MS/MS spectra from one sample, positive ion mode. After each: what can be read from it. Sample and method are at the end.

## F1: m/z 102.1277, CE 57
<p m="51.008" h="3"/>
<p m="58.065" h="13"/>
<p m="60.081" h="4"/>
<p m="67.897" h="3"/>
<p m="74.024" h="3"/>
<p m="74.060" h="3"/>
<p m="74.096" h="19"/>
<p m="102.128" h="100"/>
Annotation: Likely formula C6H15N ([M+H]+, ion C6H16N+). Class: Organonitrogen compounds. Retention 6.6 min.
Assigned peaks: 102.128 C6H16N+ (precursor); 74.096 C4H12N+; 60.081 C3H10N+; 58.065 C3H8N+
Structure candidates, most likely first: Dipropylamine, CCCNCCC as [M+H]+ (38%); trimethyl(propyl)azanium, CCC[N+](C)(C)C as [M]+ (4%); something else (58%)

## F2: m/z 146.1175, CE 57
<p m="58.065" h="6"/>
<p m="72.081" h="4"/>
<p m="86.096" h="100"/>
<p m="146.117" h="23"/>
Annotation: The ion is C7H16NO2+. Retention 6.6 min.
Assigned peaks: 146.117 C7H16NO2+ (precursor); 86.096 C5H12N+; 58.065 C3H8N+

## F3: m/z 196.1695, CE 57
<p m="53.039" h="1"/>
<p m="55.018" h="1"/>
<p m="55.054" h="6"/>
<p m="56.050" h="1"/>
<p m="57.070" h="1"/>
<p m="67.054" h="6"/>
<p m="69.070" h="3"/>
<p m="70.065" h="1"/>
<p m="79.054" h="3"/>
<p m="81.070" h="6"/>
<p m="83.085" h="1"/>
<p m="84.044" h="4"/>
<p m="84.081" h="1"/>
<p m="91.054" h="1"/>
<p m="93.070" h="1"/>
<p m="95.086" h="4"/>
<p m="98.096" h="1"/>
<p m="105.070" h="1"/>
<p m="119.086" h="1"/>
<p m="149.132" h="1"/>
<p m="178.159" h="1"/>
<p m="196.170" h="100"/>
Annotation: Likely formula C12H21NO ([M+H]+, ion C12H22NO+). Retention 6.6 min.
Assigned peaks: 196.170 C12H22NO+ (precursor); 178.159 C12H20N+; 149.132 C11H17+; 119.086 C9H11+; 105.070 C8H9+; 98.096 C6H12N+; 95.086 C7H11+; 93.070 C7H9+; 91.054 C7H7+; 84.081 C5H10N+; 84.044 C4H6NO+; 83.085 C6H11+; 81.070 C6H9+; 79.054 C6H7+; 70.065 C4H8N+; 69.070 C5H9+; 67.054 C5H7+; 57.070 C4H9+; 56.050 C3H6N+; 55.054 C4H7+; 55.018 C3H3O+; 53.039 C4H5+
Structure candidates for C12H21NO [M+H]+, most likely first: 5-[(E)-oct-1-enyl]pyrrolidin-2-one, CCCCCCC=CC1CCC(=O)N1 (16%); something else (84%)

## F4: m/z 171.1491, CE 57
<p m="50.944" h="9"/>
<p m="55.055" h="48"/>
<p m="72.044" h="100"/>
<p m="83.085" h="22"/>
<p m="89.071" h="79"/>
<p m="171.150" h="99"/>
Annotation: Likely formula C9H18N2O ([M+H]+, ion C9H19N2O+). Retention 6.6 min.
Assigned peaks: 171.150 C9H19N2O+ (precursor); 89.071 C3H9N2O+; 83.085 C6H11+; 72.044 C3H6NO+; 55.055 C4H7+
Structure candidates for C9H18N2O [M+H]+, most likely first: 3-Cyclohexyl-1,1-dimethylurea, CN(C)C(=O)NC1CCCCC1 (26%); something else (74%)

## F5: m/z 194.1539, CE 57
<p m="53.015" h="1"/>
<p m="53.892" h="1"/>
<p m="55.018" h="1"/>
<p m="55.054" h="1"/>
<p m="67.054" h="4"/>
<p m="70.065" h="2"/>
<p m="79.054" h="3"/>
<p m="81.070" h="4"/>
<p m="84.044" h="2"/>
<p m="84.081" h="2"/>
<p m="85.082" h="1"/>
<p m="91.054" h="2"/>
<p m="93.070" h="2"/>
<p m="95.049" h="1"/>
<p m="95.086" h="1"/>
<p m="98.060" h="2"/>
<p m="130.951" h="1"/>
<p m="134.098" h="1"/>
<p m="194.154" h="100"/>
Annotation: Likely formula C12H19NO ([M+H]+, ion C12H20NO+). Retention 6.7 min.
Assigned peaks: 194.154 C12H20NO+ (precursor); 98.060 C5H8NO+; 95.086 C7H11+; 95.049 C6H7O+; 93.070 C7H9+; 91.054 C7H7+; 84.081 C5H10N+; 84.044 C4H6NO+; 81.070 C6H9+; 79.054 C6H7+; 70.065 C4H8N+; 67.054 C5H7+; 55.054 C4H7+; 55.018 C3H3O+
Structure candidates for C12H19NO [M+H]+, most likely first: 1-azatricyclo[7.3.1.05,13]tridecan-2-one, O=C1CCC2CCCC3CCCN1C32 (15%); 4-methyl-9-azatricyclo[7.3.0.03,5]dodecan-8-one, CC1C2CCC(=O)N3CCCC3CC12 (6%); C=CCC1CCCC(=O)N2CCCC12 (5%); something else (74%)

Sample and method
Species: Homo sapiens; Rickettsia parkeri
MS platform: Thermo Q Exactive HF hybrid Orbitrap
Sample metadata: strain: A549; material: A549 cells; treatment: Rickettsia parkeri infection; time: 4 days; genotype: Rickettsia parkeri & human
Study: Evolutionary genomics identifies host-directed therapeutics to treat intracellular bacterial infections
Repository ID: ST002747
